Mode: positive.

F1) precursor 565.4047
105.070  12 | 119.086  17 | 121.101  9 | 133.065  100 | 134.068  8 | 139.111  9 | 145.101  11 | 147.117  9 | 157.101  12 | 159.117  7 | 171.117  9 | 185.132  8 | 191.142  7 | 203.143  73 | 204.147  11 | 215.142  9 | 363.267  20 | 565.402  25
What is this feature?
Neutral formula C40H52O2 ([M+H]+); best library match Canthaxanthin (Euglenanone), SMILES CC(C=CC=C(C)C=CC1=C(C)C(=O)CCC1(C)C)=CC=CC=C(C)C=CC=C(C)C=CC1=C(C)C(=O)CCC1(C)C. Isomers are not excluded. Compound class: Lipids and lipid-like molecules / Prenol lipids. tR 1068 s.
Fragment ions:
105.070 = C8H9+
119.086 = C9H11+
121.101 = C9H13+
133.065 = C9H9O+
139.111 = C9H15O+ (*C1=C(C)C(=O)CCC1(C)C)
145.101 = C11H13+
147.117 = C11H15+
157.101 = C12H13+
159.117 = C12H15+
171.117 = C13H15+
185.132 = C14H17+
203.143 = C14H19O+ (*C=C(C)C=CC1=C(C)C(=O)CCC1(C)C)
215.142 = C15H19O+
565.402 = precursor

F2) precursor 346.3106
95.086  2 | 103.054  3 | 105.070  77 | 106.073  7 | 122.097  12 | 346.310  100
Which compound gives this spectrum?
C23H40NO+; most likely C23H39NO as [M+H]+. No structure assigned. Likely class: Fatty Acyls. tR 924 s.
Fragment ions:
105.070 = C8H9+
122.097 = C8H12N+
346.310 = precursor
Chance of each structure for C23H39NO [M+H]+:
N-(2-phenylethyl)pentadecanamide, CCCCCCCCCCCCCCC(=O)NCCc1ccccc1: 0.05
something else: 0.95

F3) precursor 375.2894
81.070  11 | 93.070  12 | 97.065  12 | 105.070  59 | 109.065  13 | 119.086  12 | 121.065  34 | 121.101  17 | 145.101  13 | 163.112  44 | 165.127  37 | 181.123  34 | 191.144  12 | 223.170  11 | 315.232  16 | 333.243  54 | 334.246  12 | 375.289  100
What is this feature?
Best ion formula, uncertain: C24H39O3+. tR 995 s.
Fragment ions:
81.070 = C6H9+
93.070 = C7H9+
97.065 = C6H9O+
105.070 = C8H9+
109.065 = C7H9O+
119.086 = C9H11+
121.065 = C8H9O+
121.101 = C9H13+
145.101 = C11H13+
163.112 = C11H15O+
165.127 = C11H17O+
181.123 = C11H17O2+
191.144 = C13H19O+
223.170 = C14H23O2+
315.232 = C21H31O2+
333.243 = C21H33O3+
375.289 = precursor

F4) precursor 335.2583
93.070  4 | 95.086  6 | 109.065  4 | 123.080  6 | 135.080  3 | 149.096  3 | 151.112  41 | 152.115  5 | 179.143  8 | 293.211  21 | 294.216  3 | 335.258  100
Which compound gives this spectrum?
Best ion formula, uncertain: C21H35O3+. tR 927 s.
Fragment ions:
93.070 = C7H9+
95.086 = C7H11+
109.065 = C7H9O+
123.080 = C8H11O+
135.080 = C9H11O+
149.096 = C10H13O+
151.112 = C10H15O+
179.143 = C12H19O+
293.211 = C18H29O3+
335.258 = precursor

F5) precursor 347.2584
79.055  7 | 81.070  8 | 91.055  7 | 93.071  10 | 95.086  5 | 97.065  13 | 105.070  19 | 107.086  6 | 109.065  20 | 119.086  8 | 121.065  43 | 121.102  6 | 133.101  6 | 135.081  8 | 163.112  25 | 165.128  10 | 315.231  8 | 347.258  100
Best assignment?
The ion is C22H35O3+. tR 934 s.
Fragment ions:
79.055 = C6H7+
81.070 = C6H9+
91.055 = C7H7+
93.071 = C7H9+
95.086 = C7H11+
97.065 = C6H9O+
105.070 = C8H9+
107.086 = C8H11+
109.065 = C7H9O+
119.086 = C9H11+
121.065 = C8H9O+
121.102 = C9H13+
133.101 = C10H13+
135.081 = C9H11O+
163.112 = C11H15O+
165.128 = C11H17O+
315.231 = C21H31O2+
347.258 = precursor
Chance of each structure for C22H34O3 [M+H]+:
COC1(OC)CCC2=C(CC(C)C3C2C(C)CC2(C)C(=O)CCC32)C1: 0.15
COC1(OC)CCC2=C(CC(C)C3C2CCC2(C)C(=O)C(C)CC32)C1: 0.07
something else: 0.78

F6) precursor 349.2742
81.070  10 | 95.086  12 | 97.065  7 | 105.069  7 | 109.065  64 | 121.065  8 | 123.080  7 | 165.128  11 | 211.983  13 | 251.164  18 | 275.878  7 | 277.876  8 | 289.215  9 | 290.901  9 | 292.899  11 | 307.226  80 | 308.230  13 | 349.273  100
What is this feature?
The ion is C22H37O3+. tR 978 s.
Fragment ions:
81.070 = C6H9+
95.086 = C7H11+
97.065 = C6H9O+
105.069 = C8H9+
109.065 = C7H9O+
121.065 = C8H9O+
123.080 = C8H11O+
165.128 = C11H17O+
251.164 = C15H23O3+
289.215 = C19H29O2+
307.226 = C19H31O3+
349.273 = precursor
Chance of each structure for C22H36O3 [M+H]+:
CCCC=Cc1oc(CCCCCCCCCCC(=O)O)c(C)c1C: 0.36
something else: 0.64

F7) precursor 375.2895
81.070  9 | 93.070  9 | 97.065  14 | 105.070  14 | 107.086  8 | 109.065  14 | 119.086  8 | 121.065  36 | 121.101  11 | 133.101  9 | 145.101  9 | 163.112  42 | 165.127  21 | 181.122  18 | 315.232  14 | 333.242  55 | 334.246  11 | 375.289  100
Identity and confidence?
Best ion formula, uncertain: C24H39O3+. tR 997 s.
Fragment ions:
81.070 = C6H9+
93.070 = C7H9+
97.065 = C6H9O+
105.070 = C8H9+
107.086 = C8H11+
109.065 = C7H9O+
119.086 = C9H11+
121.065 = C8H9O+
121.101 = C9H13+
133.101 = C10H13+
145.101 = C11H13+
163.112 = C11H15O+
165.127 = C11H17O+
181.122 = C11H17O2+
315.232 = C21H31O2+
333.242 = C21H33O3+
375.289 = precursor

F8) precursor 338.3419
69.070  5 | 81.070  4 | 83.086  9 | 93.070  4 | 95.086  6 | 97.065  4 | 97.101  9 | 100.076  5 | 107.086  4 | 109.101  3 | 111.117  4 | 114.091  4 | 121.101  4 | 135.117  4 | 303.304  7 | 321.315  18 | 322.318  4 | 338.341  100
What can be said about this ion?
C22H44NO+; most likely C22H43NO as [M+H]+. No structure assigned. Likely class: Fatty Acyls. tR 1012 s.
Fragment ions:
69.070 = C5H9+
81.070 = C6H9+
83.086 = C6H11+
93.070 = C7H9+
95.086 = C7H11+
97.065 = C6H9O+
97.101 = C7H13+
100.076 = C5H10NO+
107.086 = C8H11+
109.101 = C8H13+
111.117 = C8H15+
114.091 = C6H12NO+
121.101 = C9H13+
135.117 = C10H15+
303.304 = C22H39+
321.315 = C22H41O+
338.341 = precursor

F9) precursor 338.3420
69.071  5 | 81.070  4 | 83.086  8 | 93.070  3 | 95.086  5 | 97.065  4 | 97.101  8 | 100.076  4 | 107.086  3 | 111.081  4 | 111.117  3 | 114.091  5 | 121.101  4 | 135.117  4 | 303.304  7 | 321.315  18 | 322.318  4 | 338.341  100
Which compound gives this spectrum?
C22H44NO+; most likely C22H43NO as [M+H]+. No structure assigned. Likely class: Fatty Acyls. tR 1010 s.
Fragment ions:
69.071 = C5H9+
81.070 = C6H9+
83.086 = C6H11+
93.070 = C7H9+
95.086 = C7H11+
97.065 = C6H9O+
97.101 = C7H13+
100.076 = C5H10NO+
107.086 = C8H11+
111.081 = C7H11O+
111.117 = C8H15+
114.091 = C6H12NO+
121.101 = C9H13+
135.117 = C10H15+
303.304 = C22H39+
321.315 = C22H41O+
338.341 = precursor

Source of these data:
Source: Pseudoceratina (sponge)
Preparation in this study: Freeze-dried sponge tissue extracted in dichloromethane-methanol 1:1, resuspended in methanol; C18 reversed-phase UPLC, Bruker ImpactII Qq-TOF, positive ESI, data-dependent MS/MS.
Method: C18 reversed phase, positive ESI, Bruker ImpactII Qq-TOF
Material: frozen sponge tissue
Extract: dichloromethane-methanol (1:1)
Study: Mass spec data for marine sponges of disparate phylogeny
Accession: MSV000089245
